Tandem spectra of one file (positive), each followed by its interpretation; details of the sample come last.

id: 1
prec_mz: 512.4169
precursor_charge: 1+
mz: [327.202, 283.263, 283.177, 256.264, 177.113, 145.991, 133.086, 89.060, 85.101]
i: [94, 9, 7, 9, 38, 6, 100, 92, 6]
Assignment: Fragments: 327.202 C14H31O8+, 177.113 C8H17O4+, 133.086 C6H13O3+, 89.060 C4H9O2+. C26H58NO8+; most likely C26H54O8 as [M+NH4]+. No structure assigned.
Structure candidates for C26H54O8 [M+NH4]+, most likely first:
- Dodecylheptaglycol, CCCCCCCCCCCCOCCOCCOCCOCCOCCOCCOCCO: 0.30
- CCCCCCCCCCC(C)OCCOCCOCCOCCOCCOCCOCCO (in silico): 0.05
- none of these: 0.65

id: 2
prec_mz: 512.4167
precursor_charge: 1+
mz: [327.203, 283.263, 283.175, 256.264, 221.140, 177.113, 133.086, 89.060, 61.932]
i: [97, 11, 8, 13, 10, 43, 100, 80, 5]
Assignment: Peaks explained: 327.203 C14H31O8+, 133.086 C6H13O3+. C26H58NO8+; most likely C26H54O8 as [M+NH4]+. No structure assigned.
Structure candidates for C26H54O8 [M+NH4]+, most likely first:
- Dodecylheptaglycol, CCCCCCCCCCCCOCCOCCOCCOCCOCCOCCOCCO: 0.30
- CCCCCCCCCCC(C)OCCOCCOCCOCCOCCOCCOCCO (in silico): 0.05
- none of these: 0.65

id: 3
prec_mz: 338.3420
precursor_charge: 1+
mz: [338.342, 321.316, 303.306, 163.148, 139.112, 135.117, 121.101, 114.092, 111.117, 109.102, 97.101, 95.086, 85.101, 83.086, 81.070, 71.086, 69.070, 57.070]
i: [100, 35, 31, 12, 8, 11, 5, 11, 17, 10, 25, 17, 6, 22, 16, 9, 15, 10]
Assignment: Fragments: 321.316 C22H41O+, 303.306 C22H39+. C22H43NO, seen as [M+H]+: FA 22:1 amide.

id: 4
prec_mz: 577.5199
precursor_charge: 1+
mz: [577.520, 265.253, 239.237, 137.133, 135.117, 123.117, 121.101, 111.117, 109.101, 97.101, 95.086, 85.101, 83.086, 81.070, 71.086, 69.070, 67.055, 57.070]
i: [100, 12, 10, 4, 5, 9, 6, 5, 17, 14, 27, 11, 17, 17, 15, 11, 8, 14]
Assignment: Fragments: 95.086 C7H11+, 81.070 C6H9+. The ion is C37H69O4+.

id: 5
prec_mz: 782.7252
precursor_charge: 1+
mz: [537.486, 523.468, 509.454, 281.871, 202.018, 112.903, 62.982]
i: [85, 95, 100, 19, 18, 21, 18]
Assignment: No annotation.

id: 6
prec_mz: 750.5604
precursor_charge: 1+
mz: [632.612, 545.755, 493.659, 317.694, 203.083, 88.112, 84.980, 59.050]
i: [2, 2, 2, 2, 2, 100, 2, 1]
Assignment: Unknown.

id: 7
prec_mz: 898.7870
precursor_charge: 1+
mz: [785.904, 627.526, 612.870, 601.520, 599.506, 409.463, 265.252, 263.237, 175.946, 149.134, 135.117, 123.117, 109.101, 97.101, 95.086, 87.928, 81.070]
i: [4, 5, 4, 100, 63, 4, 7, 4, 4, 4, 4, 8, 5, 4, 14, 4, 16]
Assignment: Assigned ions: 601.520 C39H69O4+, 599.506 C39H67O4+, 81.070 C6H9+. [M+NH4]+ of TG 54:5, C57H100O6 (rule-based lipid annotation).

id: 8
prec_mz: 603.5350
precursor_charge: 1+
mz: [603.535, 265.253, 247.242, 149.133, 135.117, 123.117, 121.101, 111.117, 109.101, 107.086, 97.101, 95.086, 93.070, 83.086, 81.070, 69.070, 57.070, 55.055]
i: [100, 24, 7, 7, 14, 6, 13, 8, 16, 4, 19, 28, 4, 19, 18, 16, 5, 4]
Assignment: Main product ions: 265.253 C18H33O+, 97.101 C7H13+, 95.086 C7H11+, 83.086 C6H11+. The ion is C39H71O4+.

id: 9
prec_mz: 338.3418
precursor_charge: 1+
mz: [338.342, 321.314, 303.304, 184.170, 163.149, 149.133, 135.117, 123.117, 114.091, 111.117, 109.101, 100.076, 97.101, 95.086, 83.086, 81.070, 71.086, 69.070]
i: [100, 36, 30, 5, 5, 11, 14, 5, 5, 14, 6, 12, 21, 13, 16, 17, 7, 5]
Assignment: Fragment formulas: 321.314 C22H41O+, 303.304 C22H39+, 97.101 C7H13+. [M+H]+ of FA 22:1 amide, C22H43NO; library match, given at the level the spectrum supports. The chain is known only by its carbons and double bonds.

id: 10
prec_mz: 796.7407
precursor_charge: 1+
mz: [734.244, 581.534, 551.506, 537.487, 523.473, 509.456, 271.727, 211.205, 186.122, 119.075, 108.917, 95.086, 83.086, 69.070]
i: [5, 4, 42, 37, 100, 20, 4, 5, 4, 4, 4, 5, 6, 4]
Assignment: Fragment formulas: 551.506 C35H67O4+, 537.487 C34H65O4+, 523.473 C33H63O4+. [M+NH4]+ of TG 46:0, C49H94O6 (rule-based lipid annotation). Only the total of carbons and double bonds is known.

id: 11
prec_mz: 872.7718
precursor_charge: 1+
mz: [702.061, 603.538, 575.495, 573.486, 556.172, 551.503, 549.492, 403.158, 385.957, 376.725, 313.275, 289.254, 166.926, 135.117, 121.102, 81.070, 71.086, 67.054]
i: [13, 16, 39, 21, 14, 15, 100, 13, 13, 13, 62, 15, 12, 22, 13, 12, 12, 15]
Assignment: Fragment formulas: 603.538 C39H71O4+, 551.503 C35H67O4+, 313.275 C19H37O3+, 289.254 C20H33O+, 135.117 C10H15+, 67.054 C5H7+. [M+NH4]+ of TG 52:4, C55H98O6 (rule-based lipid annotation). Only the total of carbons and double bonds is known.

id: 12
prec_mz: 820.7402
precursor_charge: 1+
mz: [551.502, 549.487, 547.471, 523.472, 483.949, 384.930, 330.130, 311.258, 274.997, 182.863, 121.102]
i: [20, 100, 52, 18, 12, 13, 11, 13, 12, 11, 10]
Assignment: Main product ions: 551.502 C35H67O4+, 549.487 C35H65O4+, 547.471 C35H63O4+. Level 3: TG 48:2 | C51H94O6 | [M+NH4]+.

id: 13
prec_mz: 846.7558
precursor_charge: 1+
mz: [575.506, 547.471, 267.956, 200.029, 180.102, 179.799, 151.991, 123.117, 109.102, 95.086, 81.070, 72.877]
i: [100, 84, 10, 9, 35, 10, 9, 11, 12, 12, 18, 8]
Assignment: Assigned ions: 575.506 C37H67O4+, 547.471 C35H63O4+, 180.102 C10H14NO2+, 81.070 C6H9+. The ion is C53H100NO6+.

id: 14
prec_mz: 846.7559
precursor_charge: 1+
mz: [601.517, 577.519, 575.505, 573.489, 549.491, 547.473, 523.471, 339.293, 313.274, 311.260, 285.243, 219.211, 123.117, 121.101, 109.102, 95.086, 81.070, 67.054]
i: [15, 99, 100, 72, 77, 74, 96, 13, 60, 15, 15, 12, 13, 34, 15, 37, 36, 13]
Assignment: Main product ions: 577.519 C37H69O4+, 575.505 C37H67O4+, 573.489 C37H65O4+, 549.491 C35H65O4+, 547.473 C35H63O4+, 523.471 C33H63O4+. Level 3: TG 50:3 | C53H96O6 | [M+NH4]+.

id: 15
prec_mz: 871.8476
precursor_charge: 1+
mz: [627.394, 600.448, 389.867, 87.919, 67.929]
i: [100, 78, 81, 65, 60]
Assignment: No confident match or formula.

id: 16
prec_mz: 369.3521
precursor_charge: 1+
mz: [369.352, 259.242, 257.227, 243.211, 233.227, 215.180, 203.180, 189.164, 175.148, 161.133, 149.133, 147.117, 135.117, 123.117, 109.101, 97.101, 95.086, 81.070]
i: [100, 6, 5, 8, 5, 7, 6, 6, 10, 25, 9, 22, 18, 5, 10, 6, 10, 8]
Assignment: Assigned ions: 161.133 C12H17+, 147.117 C11H15+. The ion is C27H45+. Class: Steroids and steroid derivatives.

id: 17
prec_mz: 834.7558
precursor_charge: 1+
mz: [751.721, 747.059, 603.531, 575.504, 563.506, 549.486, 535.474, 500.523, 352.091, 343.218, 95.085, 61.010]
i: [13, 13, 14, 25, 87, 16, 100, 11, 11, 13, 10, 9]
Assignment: Fragment formulas: 575.504 C37H67O4+, 563.506 C36H67O4+, 535.474 C34H63O4+. Level 3: TG 49:2 | C52H96O6 | [M+NH4]+.

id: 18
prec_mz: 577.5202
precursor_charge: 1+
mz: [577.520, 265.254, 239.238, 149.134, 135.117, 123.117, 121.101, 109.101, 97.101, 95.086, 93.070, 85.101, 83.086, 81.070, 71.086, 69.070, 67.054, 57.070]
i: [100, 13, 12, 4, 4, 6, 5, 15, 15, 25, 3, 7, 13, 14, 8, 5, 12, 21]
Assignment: Assigned ions: 109.101 C8H13+, 97.101 C7H13+, 95.086 C7H11+, 83.086 C6H11+, 81.070 C6H9+, 57.070 C4H9+. The ion is C37H69O4+.

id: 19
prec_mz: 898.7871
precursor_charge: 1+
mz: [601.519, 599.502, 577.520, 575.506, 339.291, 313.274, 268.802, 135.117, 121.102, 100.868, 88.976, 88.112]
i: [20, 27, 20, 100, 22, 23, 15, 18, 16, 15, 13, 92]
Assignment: Main product ions: 599.502 C39H67O4+, 575.506 C37H67O4+, 339.291 C21H39O3+, 313.274 C19H37O3+. The ion is C57H104NO6+.

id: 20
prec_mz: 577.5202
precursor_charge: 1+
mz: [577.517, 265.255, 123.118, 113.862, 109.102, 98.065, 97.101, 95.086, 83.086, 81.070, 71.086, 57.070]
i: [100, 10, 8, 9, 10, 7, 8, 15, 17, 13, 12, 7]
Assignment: Peaks explained: 95.086 C7H11+, 83.086 C6H11+, 81.070 C6H9+. Tentative composition C37H69O4+.

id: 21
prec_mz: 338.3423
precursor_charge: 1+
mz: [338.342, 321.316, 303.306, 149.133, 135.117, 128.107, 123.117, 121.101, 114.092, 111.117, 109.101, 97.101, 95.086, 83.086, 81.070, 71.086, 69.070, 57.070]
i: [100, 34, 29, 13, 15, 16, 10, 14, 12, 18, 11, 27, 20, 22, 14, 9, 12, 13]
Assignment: Lipid FA 22:1 amide (C22H43NO, [M+H]+), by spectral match.

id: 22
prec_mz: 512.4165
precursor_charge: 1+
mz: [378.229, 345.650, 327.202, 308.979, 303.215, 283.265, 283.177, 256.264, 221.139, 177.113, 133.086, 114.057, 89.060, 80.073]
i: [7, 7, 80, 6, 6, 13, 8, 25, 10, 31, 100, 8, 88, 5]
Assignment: Assigned ions: 133.086 C6H13O3+, 89.060 C4H9O2+. The ion is C26H58NO8+.

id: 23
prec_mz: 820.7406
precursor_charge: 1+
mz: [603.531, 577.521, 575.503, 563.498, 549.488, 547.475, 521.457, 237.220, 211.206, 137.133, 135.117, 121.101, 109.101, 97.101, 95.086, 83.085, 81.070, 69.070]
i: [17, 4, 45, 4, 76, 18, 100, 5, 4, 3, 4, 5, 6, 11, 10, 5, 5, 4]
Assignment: Main product ions: 549.488 C35H65O4+, 521.457 C33H61O4+. [M+NH4]+ of TG 48:2, C51H94O6 (rule-based lipid annotation).

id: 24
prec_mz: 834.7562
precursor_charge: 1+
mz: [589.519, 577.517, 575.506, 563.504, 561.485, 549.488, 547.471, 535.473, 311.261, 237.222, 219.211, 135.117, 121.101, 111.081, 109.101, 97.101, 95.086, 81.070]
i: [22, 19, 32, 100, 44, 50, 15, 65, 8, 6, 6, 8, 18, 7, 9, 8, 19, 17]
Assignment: Fragments: 563.504 C36H67O4+, 535.473 C34H63O4+. [M+NH4]+ of TG 49:2, C52H96O6 (rule-based lipid annotation).

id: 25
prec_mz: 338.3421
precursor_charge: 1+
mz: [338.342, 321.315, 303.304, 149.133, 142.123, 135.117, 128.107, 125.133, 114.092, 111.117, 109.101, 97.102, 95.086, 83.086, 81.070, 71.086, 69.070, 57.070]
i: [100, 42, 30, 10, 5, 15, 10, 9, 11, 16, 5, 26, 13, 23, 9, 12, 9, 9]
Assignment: Losses: H3N (ammonia) to 321.315. FA 22:1 amide, C22H43NO, [M+H]+ (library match).

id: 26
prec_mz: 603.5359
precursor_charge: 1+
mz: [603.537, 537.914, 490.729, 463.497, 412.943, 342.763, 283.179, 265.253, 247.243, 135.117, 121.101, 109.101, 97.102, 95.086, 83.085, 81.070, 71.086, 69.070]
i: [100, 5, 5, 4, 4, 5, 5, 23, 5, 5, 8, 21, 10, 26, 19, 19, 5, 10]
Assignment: Main product ions: 265.253 C18H33O+, 109.101 C8H13+, 95.086 C7H11+. C39H71O4+; most likely C39H72O5 as [M+H-H2O]+. No structure assigned.

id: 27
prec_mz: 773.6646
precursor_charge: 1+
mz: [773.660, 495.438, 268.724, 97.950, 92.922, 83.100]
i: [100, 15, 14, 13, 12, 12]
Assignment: Not annotated.

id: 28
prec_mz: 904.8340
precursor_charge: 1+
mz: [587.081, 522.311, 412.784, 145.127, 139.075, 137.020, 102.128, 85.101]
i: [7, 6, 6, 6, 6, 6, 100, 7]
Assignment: The ion is C57H110NO6+.

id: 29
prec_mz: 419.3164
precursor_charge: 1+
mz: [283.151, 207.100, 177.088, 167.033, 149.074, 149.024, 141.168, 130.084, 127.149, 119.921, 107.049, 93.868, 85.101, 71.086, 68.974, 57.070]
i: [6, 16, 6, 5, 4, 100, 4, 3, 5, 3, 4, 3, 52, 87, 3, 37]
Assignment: Main product ions: 167.033 C8H7O4+, 149.024 C8H5O3+, 127.149 C9H19+, 85.101 C6H13+, 71.086 C5H11+, 57.070 C4H9+. Best formula C26H42O4 as [M+H]+; not identified further.

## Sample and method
Organism or sample type: Homo sapiens
Acquired on: Thermo Q Exactive Orbitrap
Preparation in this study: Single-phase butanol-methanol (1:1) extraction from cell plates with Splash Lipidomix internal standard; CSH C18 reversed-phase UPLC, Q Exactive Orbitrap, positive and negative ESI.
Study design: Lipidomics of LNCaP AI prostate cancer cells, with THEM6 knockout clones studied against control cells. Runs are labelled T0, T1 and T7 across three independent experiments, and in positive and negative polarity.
Extract: butanol-methanol (1:1)
Method: positive polarity, reversed-phase C18
Material: LNCaP AI cells
Strain: LNCaP AI
Project: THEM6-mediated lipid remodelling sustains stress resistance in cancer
